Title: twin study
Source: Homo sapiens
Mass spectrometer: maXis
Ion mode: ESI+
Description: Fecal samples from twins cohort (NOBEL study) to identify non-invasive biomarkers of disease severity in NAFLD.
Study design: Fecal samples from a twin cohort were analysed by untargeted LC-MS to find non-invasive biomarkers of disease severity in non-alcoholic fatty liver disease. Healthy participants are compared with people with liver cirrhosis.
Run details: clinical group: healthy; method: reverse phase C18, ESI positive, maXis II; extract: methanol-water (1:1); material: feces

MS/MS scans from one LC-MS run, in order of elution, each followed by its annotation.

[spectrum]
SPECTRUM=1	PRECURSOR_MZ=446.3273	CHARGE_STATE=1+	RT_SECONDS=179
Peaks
128.070 | 75 = C6H10NO2+
156.103 | 12
161.132 | 26
271.207 | 21
273.223 | 20
428.317 | 999 = C27H42NO3+
429.321 | 246
430.328 | 104
431.324 | 11
444.309 | 12
446.321 | 38 = C27H44NO4+ (precursor)
Assignment: The ion is C27H44NO4+. Class: Steroids and steroid derivatives.

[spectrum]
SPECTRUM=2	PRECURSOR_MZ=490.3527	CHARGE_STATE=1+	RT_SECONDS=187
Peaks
121.064 | 34 = C8H9O+
133.100 | 18
161.132 | 133 = C12H17+
162.134 | 16
255.211 | 53 = C19H27+
271.208 | 18
273.221 | 95 = C19H29O+
383.296 | 42 = C26H39O2+
410.306 | 18
412.319 | 121 = C27H42NO2+
413.324 | 33
428.317 | 25 = C27H42NO3+
430.331 | 562 = C27H44NO3+
431.334 | 161
432.335 | 28
472.343 | 88 = C29H46NO4+
473.345 | 26
490.353 | 999 = C29H48NO5+ (precursor)
Assignment: The ion is C29H48NO5+. Class: Steroids and steroid derivatives.

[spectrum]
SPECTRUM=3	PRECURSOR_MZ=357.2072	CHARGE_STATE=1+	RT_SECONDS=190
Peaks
109.102 | 121 = C8H13+
119.086 | 138 = C9H11+
121.064 | 392 = C8H9O+
147.079 | 358 = C10H11O+
161.094 | 155
173.094 | 144
203.146 | 196
225.127 | 228 = C16H17O+
253.158 | 206 = C18H21O+
265.157 | 330 = C19H21O+
267.171 | 161
293.161 | 120
293.192 | 431
311.197 | 469
321.184 | 117 = C22H25O2+
339.197 | 999 = C22H27O3+
340.198 | 194
357.206 | 146 = C22H29O4+ (precursor)
Assignment: Ion C22H29O4+, likely [M+H]+ of C22H28O4; structure open. Class: Steroids and steroid derivatives.
Possible structures for C22H28O4 [M+H]+ (probability): CC(C(=O)O)C1CCC2C3CCC4=CC(=O)C=CC4(C)C3C(=O)CC12C 8% | CC1CC2C3CCC4=CC(=O)C=CC4(C)C3CCC2(C)C1C(=O)C(=O)O 5% | CC(C(=O)O)C1CCC2C3CCC4=CC(=O)C=CC4(C)C3CC(=O)C12C (in silico) 5% | CC1CC2C3CCC4=CC(=O)C=CC4(C)C34OC4CC2(C)C1C(=O)CO 4% | not listed 78%

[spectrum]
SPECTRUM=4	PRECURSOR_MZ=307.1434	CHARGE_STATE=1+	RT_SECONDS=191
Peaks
91.054 | 67 = C7H7+
117.058 | 65
128.062 | 121 = C10H8+•
129.069 | 145 = C10H9+
130.039 | 61
130.066 | 210 = C9H8N+
131.067 | 116
132.040 | 161
132.080 | 69 = C9H10N+
156.082 | 999 = C11H10N+
157.082 | 133
202.099 | 72
256.093 | 121
258.114 | 61
261.138 | 65 = C18H17N2+
271.121 | 217 = C19H15N2+
272.129 | 82
289.131 | 108 = C19H17N2O+
Assignment: Ion C19H19N2O2+, likely [M+H]+ of C19H18N2O2; structure open.

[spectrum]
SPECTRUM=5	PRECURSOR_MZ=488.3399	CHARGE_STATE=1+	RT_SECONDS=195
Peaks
105.070 | 63 = C8H9+
121.065 | 98 = C8H9O+
145.099 | 68
147.080 | 91 = C10H11O+
161.095 | 107 = C11H13O+
161.131 | 398 = C12H17+
165.092 | 65 = C10H13O2+
253.196 | 59
271.206 | 567 = C19H27O+
272.208 | 64
381.279 | 123 = C26H37O2+
410.307 | 325 = C27H40NO2+
411.304 | 95
428.317 | 912 = C27H42NO3+
429.321 | 181
430.328 | 86
470.332 | 93
488.337 | 999 = C29H46NO5+ (precursor)
Assignment: Ion C29H46NO5+, likely [M+H]+ of C29H45NO5; structure open. Class: Steroids and steroid derivatives.

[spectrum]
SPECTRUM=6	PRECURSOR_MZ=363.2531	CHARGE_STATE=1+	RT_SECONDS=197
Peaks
119.085 | 68 = C9H11+
133.099 | 53
145.101 | 47 = C11H13+
159.118 | 62
173.134 | 98
187.146 | 54
199.147 | 44 = C15H19+
271.206 | 86 = C19H27O+
281.226 | 236 = C21H29+
299.238 | 482 = C21H31O+
300.239 | 108
317.247 | 782 = C21H33O2+
318.252 | 187
327.231 | 210 = C22H31O2+
345.242 | 999 = C22H33O3+
346.249 | 256 = C22H34O3+•
361.236 | 54
363.255 | 212 = C22H35O4+ (precursor)
Assignment: Ion C22H35O4+, likely [M+H]+ of C22H34O4; structure open.

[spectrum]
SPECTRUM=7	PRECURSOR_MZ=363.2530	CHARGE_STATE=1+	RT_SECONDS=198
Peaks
107.083 | 83
129.071 | 87
133.102 | 72
145.102 | 85
147.115 | 72
159.115 | 86
173.130 | 95
187.147 | 92 = C14H19+
253.195 | 146 = C19H25+
281.225 | 145 = C21H29+
299.238 | 886 = C21H31O+
300.239 | 122
317.248 | 941 = C21H33O2+
318.251 | 162
327.232 | 454 = C22H31O2+
345.242 | 999 = C22H33O3+
346.244 | 318
363.250 | 425 = C22H35O4+ (precursor)
Assignment: Ion C22H35O4+, likely [M+H]+ of C22H34O4; structure open.

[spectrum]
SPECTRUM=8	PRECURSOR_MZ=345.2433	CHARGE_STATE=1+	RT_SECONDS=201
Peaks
81.068 | 126
95.085 | 135 = C7H11+
119.085 | 181 = C9H11+
131.084 | 121
133.099 | 114
145.101 | 152 = C11H13+
159.116 | 140 = C12H15+
171.116 | 127 = C13H15+
173.132 | 245 = C13H17+
185.131 | 142
211.145 | 149
239.178 | 124 = C18H23+
271.206 | 162 = C19H27O+
281.231 | 431
299.238 | 999 = C21H31O+
300.242 | 370
317.251 | 377
327.232 | 392 = C22H31O2+
Assignment: The ion is C22H33O3+.

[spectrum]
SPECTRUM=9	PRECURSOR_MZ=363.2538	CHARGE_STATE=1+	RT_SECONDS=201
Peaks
119.085 | 59 = C9H11+
133.101 | 57 = C10H13+
145.101 | 52 = C11H13+
147.116 | 63 = C11H15+
173.132 | 113 = C13H17+
199.147 | 50 = C15H19+
253.196 | 94 = C19H25+
281.227 | 289 = C21H29+
282.229 | 51
299.238 | 647 = C21H31O+
300.241 | 130
317.248 | 659 = C21H33O2+
318.251 | 135
327.233 | 500 = C22H31O2+
328.237 | 121
345.243 | 999 = C22H33O3+
346.246 | 238
363.254 | 209 = C22H35O4+ (precursor)
Assignment: Ion C22H35O4+, likely [M+H]+ of C22H34O4; structure open.

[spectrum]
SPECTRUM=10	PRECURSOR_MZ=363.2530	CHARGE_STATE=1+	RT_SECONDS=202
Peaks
119.085 | 41 = C9H11+
145.100 | 50 = C11H13+
147.116 | 47 = C11H15+
159.116 | 55 = C12H15+
171.117 | 41 = C13H15+
173.131 | 76 = C13H17+
185.132 | 38
253.196 | 85
281.226 | 240 = C21H29+
299.237 | 559 = C21H31O+
300.240 | 133
317.248 | 611 = C21H33O2+
318.250 | 129
327.232 | 487 = C22H31O2+
328.235 | 108
345.243 | 999 = C22H33O3+
346.246 | 206
363.253 | 245 = C22H35O4+ (precursor)
Assignment: Ion C22H35O4+, likely [M+H]+ of C22H34O4; structure open.

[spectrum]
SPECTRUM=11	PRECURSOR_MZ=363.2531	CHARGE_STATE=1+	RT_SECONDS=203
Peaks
135.117 | 39
145.102 | 37
147.117 | 40
161.131 | 28
173.131 | 39
253.194 | 79 = C19H25+
255.209 | 41 = C19H27+
271.203 | 36
281.225 | 169 = C21H29+
299.235 | 485 = C21H31O+
300.242 | 122
317.248 | 476 = C21H33O2+
318.250 | 74
327.232 | 413 = C22H31O2+
328.235 | 124
345.242 | 999 = C22H33O3+
346.244 | 227
363.253 | 335 = C22H35O4+ (precursor)
Assignment: Ion C22H35O4+, likely [M+H]+ of C22H34O4; structure open.

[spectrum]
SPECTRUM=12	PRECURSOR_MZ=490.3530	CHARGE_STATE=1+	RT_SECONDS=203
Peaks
121.063 | 150
147.117 | 130 = C11H15+
156.107 | 76
159.117 | 80 = C12H15+
161.095 | 94 = C11H13O+
161.132 | 241 = C12H17+
253.196 | 68 = C19H25+
255.210 | 282 = C19H27+
271.207 | 99
273.216 | 139
383.293 | 125 = C26H39O2+
412.320 | 220 = C27H42NO2+
428.312 | 206 = C27H42NO3+
430.333 | 443 = C27H44NO3+
431.337 | 75
472.337 | 72
488.334 | 315
490.351 | 999 = C29H48NO5+ (precursor)
Assignment: Ion C29H48NO5+, likely [M+H]+ of C29H47NO5; structure open. Class: Steroids and steroid derivatives.

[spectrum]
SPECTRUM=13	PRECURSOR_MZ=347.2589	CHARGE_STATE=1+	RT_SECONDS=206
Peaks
121.099 | 187
147.114 | 90
149.136 | 94
161.126 | 75
191.144 | 66
247.168 | 94 = C16H23O2+
255.210 | 260 = C19H27+
256.211 | 148
271.212 | 92
273.220 | 117 = C19H29O+
274.224 | 84
283.241 | 188 = C21H31+
301.249 | 126
311.234 | 182 = C22H31O+
312.251 | 67
329.247 | 999 = C22H33O2+
330.253 | 268
347.262 | 253
Assignment: The ion is C22H35O3+. Class: Steroids and steroid derivatives.

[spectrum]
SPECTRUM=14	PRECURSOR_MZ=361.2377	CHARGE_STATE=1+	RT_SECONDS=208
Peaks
107.089 | 33
119.085 | 133 = C9H11+
133.100 | 137 = C10H13+
141.070 | 33
157.099 | 48
173.132 | 51 = C13H17+
175.153 | 33
187.149 | 103
269.188 | 81 = C19H25O+
271.197 | 34
297.221 | 468 = C21H29O+
299.234 | 50
315.231 | 999 = C21H31O2+
316.238 | 198
327.233 | 48
343.226 | 450 = C22H31O3+
344.226 | 86
361.237 | 220 = C22H33O4+ (precursor)
Assignment: Ion C22H33O4+, likely [M+H]+ of C22H32O4; structure open.
Possible structures for C22H32O4 [M+H]+ (probability): CC(C(=O)O)C1CCC2C3CCC4CC5CCC4(C)C3(O5)C(=O)CC12C 10% | CC(=O)C1(O)CCC2C3CC=C4CC(OC=O)CCC4(C)C3CCC21C 3% | CC(=O)C1(C(=O)O)CCC2C3CC=C4CC(O)CCC4(C)C3CCC21C 3% | not listed 84%

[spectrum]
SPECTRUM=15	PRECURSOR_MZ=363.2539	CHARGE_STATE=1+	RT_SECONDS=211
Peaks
133.100 | 190 = C10H13+
137.096 | 225 = C9H13O+
145.103 | 192
147.117 | 208 = C11H15+
157.101 | 163 = C12H13+
159.115 | 149
161.132 | 140 = C12H17+
171.116 | 322 = C13H15+
173.132 | 151 = C13H17+
253.195 | 237
255.207 | 177
281.225 | 582 = C21H29+
299.237 | 999 = C21H31O+
300.240 | 199
317.239 | 167
327.231 | 667 = C22H31O2+
345.243 | 729 = C22H33O3+
346.245 | 185
Assignment: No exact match. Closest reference: Hecogenin, CC1CCC2(OC1)OC1CC3C4CCC5CC(O)CCC5(C)C4CC(=O)C3(C)C1C2C ([M+H]+ 431.3156), shifted by -68.0626 (-C5H8). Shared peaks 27, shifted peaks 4. That gives C22H34O4 ([M+H]+). Treat the relationship as a lead only.

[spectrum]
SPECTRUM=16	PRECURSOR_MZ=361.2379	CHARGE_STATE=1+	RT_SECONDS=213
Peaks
145.101 | 41 = C11H13+
159.116 | 40 = C12H15+
173.132 | 56 = C13H17+
227.179 | 38
241.195 | 41 = C18H25+
255.211 | 53 = C19H27+
269.191 | 99 = C19H25O+
279.212 | 96 = C21H27+
297.222 | 613 = C21H29O+
298.225 | 125
299.236 | 51 = C21H31O+
315.233 | 832 = C21H31O2+
316.236 | 176
325.217 | 119 = C22H29O2+
343.227 | 999 = C22H31O3+
344.230 | 238
345.240 | 81
361.239 | 406 = C22H33O4+ (precursor)
Assignment: The ion is C22H33O4+.

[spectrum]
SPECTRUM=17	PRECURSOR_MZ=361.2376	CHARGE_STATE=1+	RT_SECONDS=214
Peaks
119.086 | 43 = C9H11+
133.101 | 49 = C10H13+
159.116 | 48 = C12H15+
171.116 | 44 = C13H15+
173.133 | 65 = C13H17+
227.179 | 47 = C17H23+
241.195 | 43 = C18H25+
255.210 | 68 = C19H27+
269.190 | 114 = C19H25O+
279.211 | 130 = C21H27+
297.222 | 786 = C21H29O+
298.225 | 164
315.232 | 998 = C21H31O2+
316.235 | 209
325.215 | 121 = C22H29O2+
343.227 | 999 = C22H31O3+
344.230 | 237
361.238 | 333 = C22H33O4+ (precursor)
Assignment: The ion is C22H33O4+.

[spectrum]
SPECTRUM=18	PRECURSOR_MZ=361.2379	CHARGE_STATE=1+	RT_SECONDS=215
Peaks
133.100 | 37
145.101 | 37
159.118 | 47
173.132 | 62 = C13H17+
227.179 | 45 = C17H23+
241.196 | 51 = C18H25+
255.212 | 51 = C19H27+
269.190 | 111 = C19H25O+
279.212 | 118 = C21H27+
297.222 | 766 = C21H29O+
298.225 | 164
315.232 | 999 = C21H31O2+
316.236 | 198
325.218 | 144 = C22H29O2+
326.220 | 37
343.228 | 903 = C22H31O3+
344.230 | 204
361.238 | 331 = C22H33O4+ (precursor)
Assignment: The ion is C22H33O4+.

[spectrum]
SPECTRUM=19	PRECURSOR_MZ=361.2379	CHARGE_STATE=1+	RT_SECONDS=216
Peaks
157.099 | 59
159.120 | 61
169.103 | 46
173.133 | 47 = C13H17+
241.195 | 47 = C18H25+
255.211 | 78 = C19H27+
257.191 | 39
269.189 | 91 = C19H25O+
279.211 | 109 = C21H27+
297.221 | 709 = C21H29O+
298.224 | 169
315.232 | 988 = C21H31O2+
316.236 | 228
325.214 | 88 = C22H29O2+
343.227 | 999 = C22H31O3+
344.231 | 188
345.236 | 65
361.238 | 362 = C22H33O4+ (precursor)
Assignment: The ion is C22H33O4+.

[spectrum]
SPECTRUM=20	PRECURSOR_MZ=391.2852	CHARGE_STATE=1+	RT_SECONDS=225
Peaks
147.116 | 46
159.116 | 47
161.131 | 50 = C12H17+
215.181 | 115
245.153 | 43 = C16H21O2+
309.257 | 198 = C23H33+
310.261 | 46
319.241 | 59 = C24H31+
327.269 | 511 = C23H35O+
328.271 | 135
337.252 | 206 = C24H33O+
338.254 | 70
355.264 | 954 = C24H35O2+
356.266 | 245
373.275 | 999 = C24H37O3+
374.277 | 260
389.270 | 89
391.285 | 203 = C24H39O4+ (precursor)
Assignment: Formula C24H38O4, ion [M+H]+. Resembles 12-Ketolithocholic acid (CC(CCC(=O)O)C1CCC2C3CCC4CC(O)CCC4(C)C3CC(=O)C12C) but not peak for peak; possibly an isomer. (Steroids and steroid derivatives)
